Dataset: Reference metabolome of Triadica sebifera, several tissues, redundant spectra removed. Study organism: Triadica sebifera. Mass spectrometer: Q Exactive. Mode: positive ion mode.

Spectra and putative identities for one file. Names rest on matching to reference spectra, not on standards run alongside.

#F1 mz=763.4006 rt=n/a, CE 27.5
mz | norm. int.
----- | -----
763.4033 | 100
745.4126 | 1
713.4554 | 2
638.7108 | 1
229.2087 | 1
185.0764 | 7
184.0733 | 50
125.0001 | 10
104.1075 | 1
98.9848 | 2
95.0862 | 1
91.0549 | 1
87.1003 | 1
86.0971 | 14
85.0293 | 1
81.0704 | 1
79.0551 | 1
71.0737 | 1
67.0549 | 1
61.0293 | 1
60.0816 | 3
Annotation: Unknown.

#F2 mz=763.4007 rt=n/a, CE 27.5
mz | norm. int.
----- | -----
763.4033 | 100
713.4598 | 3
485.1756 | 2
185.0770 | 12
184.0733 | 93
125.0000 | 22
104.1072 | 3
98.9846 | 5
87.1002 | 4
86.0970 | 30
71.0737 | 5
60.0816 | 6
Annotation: No annotation.

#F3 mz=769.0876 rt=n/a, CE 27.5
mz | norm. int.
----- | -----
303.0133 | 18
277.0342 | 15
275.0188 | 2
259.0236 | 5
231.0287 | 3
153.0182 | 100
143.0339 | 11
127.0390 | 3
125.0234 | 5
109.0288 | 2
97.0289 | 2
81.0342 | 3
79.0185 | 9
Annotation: Composition C34H25O21+; not identified further. (p = 0.98).
Peak formulas, by exact mass: 277.0342 = C13H9O7+ | 259.0236 = C13H7O6+ | 153.0182 = C7H5O4+ | 143.0339 = C6H7O4+ | 125.0234 = C6H5O3+ | 79.0185 = C5H3O+

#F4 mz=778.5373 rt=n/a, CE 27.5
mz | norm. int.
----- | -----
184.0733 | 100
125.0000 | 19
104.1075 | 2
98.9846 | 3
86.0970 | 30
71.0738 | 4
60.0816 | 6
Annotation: Lipid: PC 36:6 (C44H76NO8P, [M+H]+). Sum composition; the individual chains are not resolved.
Peak formulas, by exact mass: 184.0733 = C5H15NO4P+ | 125.0000 = C2H6O4P+ | 86.0970 = C5H12N+ | 60.0816 = C3H10N+

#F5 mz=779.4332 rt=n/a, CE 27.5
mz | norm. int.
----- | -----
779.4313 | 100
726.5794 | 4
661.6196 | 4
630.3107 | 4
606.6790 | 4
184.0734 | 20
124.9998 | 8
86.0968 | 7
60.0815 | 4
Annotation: No confident match or formula.

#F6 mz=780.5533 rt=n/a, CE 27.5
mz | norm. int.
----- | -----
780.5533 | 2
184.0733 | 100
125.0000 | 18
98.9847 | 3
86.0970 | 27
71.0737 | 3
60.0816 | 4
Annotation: PC 36:5, C44H78NO8P, [M+H]+; phosphatidylcholine by its class-specific fragments.
Peak formulas, by exact mass: 780.5533 = precursor | 184.0733 = C5H15NO4P+ | 125.0000 = C2H6O4P+ | 86.0970 = C5H12N+ | 60.0816 = C3H10N+

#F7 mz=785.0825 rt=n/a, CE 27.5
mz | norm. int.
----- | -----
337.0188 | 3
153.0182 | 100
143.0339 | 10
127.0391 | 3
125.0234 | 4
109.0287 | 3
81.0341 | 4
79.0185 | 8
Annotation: Composition C34H25O22+; not identified further. Class: Tannins. (p = 0.99).
Peak formulas, by exact mass: 153.0182 = C7H5O4+ | 143.0339 = C6H7O4+ | 125.0234 = C6H5O3+ | 79.0185 = C5H3O+

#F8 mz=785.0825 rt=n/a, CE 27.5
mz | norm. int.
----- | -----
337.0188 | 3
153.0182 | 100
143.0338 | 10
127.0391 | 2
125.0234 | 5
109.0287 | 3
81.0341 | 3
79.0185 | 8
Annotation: Composition C34H25O22+; not identified further. Class: Tannins. (p = 0.99).
Peak formulas, by exact mass: 153.0182 = C7H5O4+ | 143.0338 = C6H7O4+ | 125.0234 = C6H5O3+ | 79.0185 = C5H3O+

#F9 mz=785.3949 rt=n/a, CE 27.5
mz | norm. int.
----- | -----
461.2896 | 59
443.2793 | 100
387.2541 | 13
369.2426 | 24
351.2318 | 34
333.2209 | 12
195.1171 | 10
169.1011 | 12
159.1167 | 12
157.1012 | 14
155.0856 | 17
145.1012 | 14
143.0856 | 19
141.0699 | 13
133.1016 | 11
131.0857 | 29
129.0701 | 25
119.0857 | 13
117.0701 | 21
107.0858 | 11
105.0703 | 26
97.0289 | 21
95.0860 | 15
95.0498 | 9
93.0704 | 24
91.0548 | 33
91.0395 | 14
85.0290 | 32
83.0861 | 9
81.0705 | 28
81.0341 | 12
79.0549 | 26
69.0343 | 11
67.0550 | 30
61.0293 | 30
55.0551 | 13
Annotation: Composition C39H61O16+; not identified further. (p = 0.99).
Peak formulas, by exact mass: 461.2896 = C27H41O6+ | 443.2793 = C27H39O5+ | 387.2541 = C24H35O4+ | 369.2426 = C24H33O3+ | 351.2318 = C24H31O2+ | 333.2209 = C24H29O+ | 195.1171 = C15H15+ | 169.1011 = C13H13+ | 159.1167 = C12H15+ | 157.1012 = C12H13+ | 155.0856 = C12H11+ | 145.1012 = C11H13+ | 143.0856 = C11H11+ | 141.0699 = C11H9+ | 133.1016 = C10H13+ | 131.0857 = C10H11+ | 129.0701 = C10H9+ | 119.0857 = C9H11+ | 117.0701 = C9H9+ | 107.0858 = C8H11+ | 105.0703 = C8H9+ | 97.0289 = C5H5O2+ | 95.0860 = C7H11+ | 95.0498 = C6H7O+ | 93.0704 = C7H9+ | 91.0548 = C7H7+ | 91.0395 = C3H7O3+ | 85.0290 = C4H5O2+ | 83.0861 = C6H11+ | 81.0705 = C6H9+ | 81.0341 = C5H5O+ | 79.0549 = C6H7+ | 69.0343 = C4H5O+ | 67.0550 = C5H7+ | 61.0293 = C2H5O2+ | 55.0551 = C4H7+

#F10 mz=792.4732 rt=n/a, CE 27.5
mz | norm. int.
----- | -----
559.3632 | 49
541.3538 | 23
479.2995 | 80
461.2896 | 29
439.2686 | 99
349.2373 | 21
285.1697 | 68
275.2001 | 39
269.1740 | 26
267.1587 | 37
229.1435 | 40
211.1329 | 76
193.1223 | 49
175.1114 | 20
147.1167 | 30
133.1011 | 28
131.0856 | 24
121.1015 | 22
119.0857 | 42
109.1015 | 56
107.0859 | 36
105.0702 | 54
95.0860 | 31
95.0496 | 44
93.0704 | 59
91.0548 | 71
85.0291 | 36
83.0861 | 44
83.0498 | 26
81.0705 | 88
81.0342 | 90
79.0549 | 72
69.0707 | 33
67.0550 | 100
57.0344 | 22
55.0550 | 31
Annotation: Likely formula C39H66O15 ([M+NH4]+, ion C39H70NO15+). (p = 0.94).
Peak formulas, by exact mass: 479.2995 = C27H43O7+ | 439.2686 = C24H39O7+ | 349.2373 = C21H33O4+ | 285.1697 = C15H25O5+ | 275.2001 = C18H27O2+ | 267.1587 = C15H23O4+ | 229.1435 = C12H21O4+ | 211.1329 = C12H19O3+ | 193.1223 = C12H17O2+ | 175.1114 = C12H15O+ | 147.1167 = C11H15+ | 133.1011 = C10H13+ | 131.0856 = C10H11+ | 121.1015 = C9H13+ | 119.0857 = C9H11+ | 109.1015 = C8H13+ | 107.0859 = C8H11+ | 105.0702 = C8H9+ | 95.0860 = C7H11+ | 95.0496 = C6H7O+ | 93.0704 = C7H9+ | 91.0548 = C7H7+ | 85.0291 = C4H5O2+ | 83.0861 = C6H11+ | 83.0498 = C5H7O+ | 81.0705 = C6H9+ | 81.0342 = C5H5O+ | 79.0549 = C6H7+ | 69.0707 = C5H9+ | 67.0550 = C5H7+ | 57.0344 = C3H5O+ | 55.0550 = C4H7+

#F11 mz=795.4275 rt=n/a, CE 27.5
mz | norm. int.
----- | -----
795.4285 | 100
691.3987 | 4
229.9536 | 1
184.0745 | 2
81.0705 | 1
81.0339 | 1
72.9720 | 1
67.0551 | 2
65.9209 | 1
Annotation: Unassigned.

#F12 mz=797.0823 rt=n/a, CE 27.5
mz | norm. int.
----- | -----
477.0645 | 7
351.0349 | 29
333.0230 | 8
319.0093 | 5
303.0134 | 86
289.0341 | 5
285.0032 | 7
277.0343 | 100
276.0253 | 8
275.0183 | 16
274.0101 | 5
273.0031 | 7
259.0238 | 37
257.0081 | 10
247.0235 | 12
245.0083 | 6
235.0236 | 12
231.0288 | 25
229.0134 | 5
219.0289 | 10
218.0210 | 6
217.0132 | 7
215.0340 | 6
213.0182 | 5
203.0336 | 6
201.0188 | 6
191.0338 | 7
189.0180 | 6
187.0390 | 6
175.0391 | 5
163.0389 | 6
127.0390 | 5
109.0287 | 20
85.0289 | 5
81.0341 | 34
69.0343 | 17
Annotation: Likely formula C35H24O22 ([M+H]+, ion C35H25O22+). (p = 0.75).
Peak formulas, by exact mass: 351.0349 = C15H11O10+ | 289.0341 = C14H9O7+ | 277.0343 = C13H9O7+ | 275.0183 = C13H7O7+ | 259.0238 = C13H7O6+ | 247.0235 = C12H7O6+ | 235.0236 = C11H7O6+ | 231.0288 = C12H7O5+ | 219.0289 = C11H7O5+ | 215.0340 = C12H7O4+ | 203.0336 = C11H7O4+ | 191.0338 = C10H7O4+ | 187.0390 = C11H7O3+ | 175.0391 = C10H7O3+ | 163.0389 = C9H7O3+ | 127.0390 = C6H7O3+ | 109.0287 = C6H5O2+ | 85.0289 = C4H5O2+ | 81.0341 = C5H5O+ | 69.0343 = C4H5O+

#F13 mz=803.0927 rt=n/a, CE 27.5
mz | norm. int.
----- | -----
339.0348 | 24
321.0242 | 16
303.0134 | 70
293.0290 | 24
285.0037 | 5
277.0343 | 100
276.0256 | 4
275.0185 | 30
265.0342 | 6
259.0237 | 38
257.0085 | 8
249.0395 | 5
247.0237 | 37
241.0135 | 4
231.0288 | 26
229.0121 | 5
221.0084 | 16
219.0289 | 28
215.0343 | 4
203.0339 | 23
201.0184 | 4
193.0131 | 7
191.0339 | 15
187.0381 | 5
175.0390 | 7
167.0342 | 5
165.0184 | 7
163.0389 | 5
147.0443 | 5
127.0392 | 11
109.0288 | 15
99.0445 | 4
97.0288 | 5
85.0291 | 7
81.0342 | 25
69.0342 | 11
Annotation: Composition C34H27O23+; not identified further. (p = 0.99).
Peak formulas, by exact mass: 339.0348 = C14H11O10+ | 321.0242 = C14H9O9+ | 293.0290 = C13H9O8+ | 277.0343 = C13H9O7+ | 275.0185 = C13H7O7+ | 265.0342 = C12H9O7+ | 259.0237 = C13H7O6+ | 249.0395 = C12H9O6+ | 247.0237 = C12H7O6+ | 231.0288 = C12H7O5+ | 219.0289 = C11H7O5+ | 203.0339 = C11H7O4+ | 193.0131 = C9H5O5+ | 191.0339 = C10H7O4+ | 175.0390 = C10H7O3+ | 167.0342 = C8H7O4+ | 165.0184 = C8H5O4+ | 163.0389 = C9H7O3+ | 147.0443 = C9H7O2+ | 127.0392 = C6H7O3+ | 109.0288 = C6H5O2+ | 99.0445 = C5H7O2+ | 97.0288 = C5H5O2+ | 85.0291 = C4H5O2+ | 81.0342 = C5H5O+ | 69.0342 = C4H5O+

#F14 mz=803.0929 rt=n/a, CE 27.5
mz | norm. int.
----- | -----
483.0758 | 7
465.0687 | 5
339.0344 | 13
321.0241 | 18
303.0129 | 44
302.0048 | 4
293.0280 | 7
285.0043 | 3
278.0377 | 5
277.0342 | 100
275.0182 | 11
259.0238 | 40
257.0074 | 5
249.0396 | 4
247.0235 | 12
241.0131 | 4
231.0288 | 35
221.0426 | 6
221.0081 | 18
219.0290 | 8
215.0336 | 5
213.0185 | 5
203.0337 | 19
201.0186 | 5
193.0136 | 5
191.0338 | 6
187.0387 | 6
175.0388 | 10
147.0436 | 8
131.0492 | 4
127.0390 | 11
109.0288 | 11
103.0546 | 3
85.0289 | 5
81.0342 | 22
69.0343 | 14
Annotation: Level 3: related to the [M+H]+ ion of Pedunculagin, O=CC1OC(=O)c2cc(O)c(O)c(O)c2-c2c(cc(O)c(O)c2O)C(=O)OC1C1OC(=O)c2cc(O)c(O)c(O)c2-c2c(cc(O)c(O)c2O)C(=O)OCC1O, with +H2O (+18.0106 Da). Ion formula C34H27O23+. The formula is firmer than the structure.
Peak formulas, by exact mass: 339.0344 = C14H11O10+ | 321.0241 = C14H9O9+ | 277.0342 = C13H9O7+ | 275.0182 = C13H7O7+ | 259.0238 = C13H7O6+ | 249.0396 = C12H9O6+ | 247.0235 = C12H7O6+ | 231.0288 = C12H7O5+ | 215.0336 = C12H7O4+ | 187.0387 = C11H7O3+ | 127.0390 = C6H7O3+ | 81.0342 = C5H5O+ | 69.0343 = C4H5O+

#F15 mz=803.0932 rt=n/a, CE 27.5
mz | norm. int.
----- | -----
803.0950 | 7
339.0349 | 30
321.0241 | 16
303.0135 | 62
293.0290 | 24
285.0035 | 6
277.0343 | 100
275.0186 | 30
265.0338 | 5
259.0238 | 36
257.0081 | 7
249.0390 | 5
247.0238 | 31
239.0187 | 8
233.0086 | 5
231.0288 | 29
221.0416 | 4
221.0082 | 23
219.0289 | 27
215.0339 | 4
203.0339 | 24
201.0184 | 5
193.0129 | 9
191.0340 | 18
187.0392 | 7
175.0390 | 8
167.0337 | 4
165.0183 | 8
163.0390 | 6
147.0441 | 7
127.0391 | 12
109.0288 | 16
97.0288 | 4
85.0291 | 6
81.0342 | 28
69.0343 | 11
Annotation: Composition C34H27O23+; not identified further. (p = 0.99).
Peak formulas, by exact mass: 803.0950 = precursor | 339.0349 = C14H11O10+ | 321.0241 = C14H9O9+ | 293.0290 = C13H9O8+ | 277.0343 = C13H9O7+ | 275.0186 = C13H7O7+ | 265.0338 = C12H9O7+ | 259.0238 = C13H7O6+ | 249.0390 = C12H9O6+ | 247.0238 = C12H7O6+ | 239.0187 = C10H7O7+ | 231.0288 = C12H7O5+ | 219.0289 = C11H7O5+ | 215.0339 = C12H7O4+ | 203.0339 = C11H7O4+ | 193.0129 = C9H5O5+ | 191.0340 = C10H7O4+ | 187.0392 = C11H7O3+ | 175.0390 = C10H7O3+ | 167.0337 = C8H7O4+ | 165.0183 = C8H5O4+ | 163.0390 = C9H7O3+ | 147.0441 = C9H7O2+ | 127.0391 = C6H7O3+ | 109.0288 = C6H5O2+ | 97.0288 = C5H5O2+ | 85.0291 = C4H5O2+ | 81.0342 = C5H5O+ | 69.0343 = C4H5O+

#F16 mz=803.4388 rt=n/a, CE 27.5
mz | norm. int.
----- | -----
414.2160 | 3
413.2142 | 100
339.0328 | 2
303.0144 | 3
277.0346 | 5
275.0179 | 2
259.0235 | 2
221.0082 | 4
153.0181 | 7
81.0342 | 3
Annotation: No annotation.

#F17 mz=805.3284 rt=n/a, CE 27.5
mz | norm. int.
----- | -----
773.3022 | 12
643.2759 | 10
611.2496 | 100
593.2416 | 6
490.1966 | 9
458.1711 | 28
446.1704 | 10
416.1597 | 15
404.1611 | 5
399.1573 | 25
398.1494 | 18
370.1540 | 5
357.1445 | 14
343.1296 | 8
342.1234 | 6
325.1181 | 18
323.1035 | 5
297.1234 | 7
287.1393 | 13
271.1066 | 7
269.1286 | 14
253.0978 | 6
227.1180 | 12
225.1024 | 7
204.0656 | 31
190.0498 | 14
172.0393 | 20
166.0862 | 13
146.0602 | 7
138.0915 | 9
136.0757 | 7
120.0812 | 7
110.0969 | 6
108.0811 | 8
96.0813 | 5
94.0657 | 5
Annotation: Tentative: Ep-PxB-5 (C41H48N4O13, [M+H]+), O=C1c2c([nH]c(Cc3[nH]c(C=O)c(C)c3CCOC3OC(CO)C(O)C(O)C3O)c2C)C(c2[nH]c(C=C3NC(=O)C(C=C)=C3C)c(C)c2CCC(=O)O)C1C(=O)OC, or a close isomer.
Peak formulas, by exact mass: 773.3022 = C40H45N4O12+ | 490.1966 = C27H28N3O6+ | 458.1711 = C26H24N3O5+ | 446.1704 = C25H24N3O5+ | 416.1597 = C24H22N3O4+ | 404.1611 = C23H22N3O4+ | 399.1573 = C24H21N3O3+• | 398.1494 = C24H20N3O3+ | 357.1445 = C19H21N2O5+ | 325.1181 = C18H17N2O4+ | 323.1035 = C18H15N2O4+ | 297.1234 = C17H17N2O3+ | 287.1393 = C16H19N2O3+ | 269.1286 = C16H17N2O2+ | 227.1180 = C14H15N2O+ | 204.0656 = C11H10NO3+ | 190.0498 = C10H8NO3+ | 166.0862 = C9H12NO2+ | 146.0602 = C9H8NO+ | 138.0915 = C8H12NO+ | 136.0757 = C8H10NO+

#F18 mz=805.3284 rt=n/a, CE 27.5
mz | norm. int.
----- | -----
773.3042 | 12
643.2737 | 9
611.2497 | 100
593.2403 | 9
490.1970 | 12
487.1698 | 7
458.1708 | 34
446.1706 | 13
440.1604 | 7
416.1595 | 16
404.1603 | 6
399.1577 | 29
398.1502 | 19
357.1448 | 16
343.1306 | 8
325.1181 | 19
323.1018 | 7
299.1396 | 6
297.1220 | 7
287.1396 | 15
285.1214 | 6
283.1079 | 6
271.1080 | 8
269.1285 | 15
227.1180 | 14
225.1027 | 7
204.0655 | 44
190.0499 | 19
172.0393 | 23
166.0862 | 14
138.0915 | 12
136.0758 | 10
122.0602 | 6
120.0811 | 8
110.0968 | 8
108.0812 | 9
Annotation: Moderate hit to Ep-PxB-5, C=CC1=C(C)C(=Cc2[nH]c(C3c4[nH]c(Cc5[nH]c(C=O)c(C)c5CCOC5OC(CO)C(O)C(O)C5O)c(C)c4C(=O)C3C(=O)OC)c(CCC(=O)O)c2C)NC1=O; C41H48N4O13 as [M+H]+. The formula is firmer than the structure.
Peak formulas, by exact mass: 773.3042 = C40H45N4O12+ | 490.1970 = C27H28N3O6+ | 458.1708 = C26H24N3O5+ | 446.1706 = C25H24N3O5+ | 440.1604 = C26H22N3O4+ | 416.1595 = C21H24N2O7+• | 404.1603 = C23H22N3O4+ | 399.1577 = C24H21N3O3+• | 398.1502 = C24H20N3O3+ | 357.1448 = C19H21N2O5+ | 325.1181 = C18H17N2O4+ | 299.1396 = C17H19N2O3+ | 287.1396 = C16H19N2O3+ | 283.1079 = C16H15N2O3+ | 271.1080 = C15H15N2O3+ | 269.1285 = C16H17N2O2+ | 227.1180 = C14H15N2O+ | 204.0655 = C11H10NO3+ | 190.0499 = C10H8NO3+ | 166.0862 = C9H12NO2+ | 138.0915 = C8H12NO+ | 136.0758 = C8H10NO+
